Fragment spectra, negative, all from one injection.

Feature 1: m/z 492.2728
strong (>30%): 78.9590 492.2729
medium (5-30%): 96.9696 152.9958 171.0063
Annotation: Ion C23H43NO8P-, likely [M-H]- of C23H44NO8P; structure open. Estimated probability 0.98. Collision energy 27.5.
Assigned peaks: 78.9590 O3P- | 96.9696 H2O4P- | 152.9958 C3H6O5P- | 171.0063 C3H8O6P- | 492.2729 C23H43NO8P- precursor

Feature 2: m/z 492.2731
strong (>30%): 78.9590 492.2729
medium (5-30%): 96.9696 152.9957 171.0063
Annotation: Ion C23H43NO8P-, likely [M-H]- of C23H44NO8P; structure open. Class: Glycerophospholipids. Estimated probability 0.98. Collision energy 27.5.
Assigned peaks: 78.9590 O3P- | 96.9696 H2O4P- | 152.9957 C3H6O5P- | 171.0063 C3H8O6P- | 492.2729 C23H43NO8P- precursor

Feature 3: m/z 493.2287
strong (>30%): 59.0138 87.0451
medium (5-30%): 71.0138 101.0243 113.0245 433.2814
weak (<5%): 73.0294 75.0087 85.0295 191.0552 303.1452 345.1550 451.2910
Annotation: Composition C22H37O12-; not identified further. Estimated probability 0.97. Collision energy 27.5.
Assigned peaks: 59.0138 C2H3O2- | 71.0138 C3H3O2- | 85.0295 C4H5O2- | 87.0451 C4H7O2- | 101.0243 C4H5O3- | 113.0245 C5H5O3- | 303.1452 C14H23O7-

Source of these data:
Species named by the depositors: Broussonetia papyrifera
Instrument: Q Exactive
Dataset: Reference metabolome of Broussonetia papyrifera, several tissues, redundant spectra removed
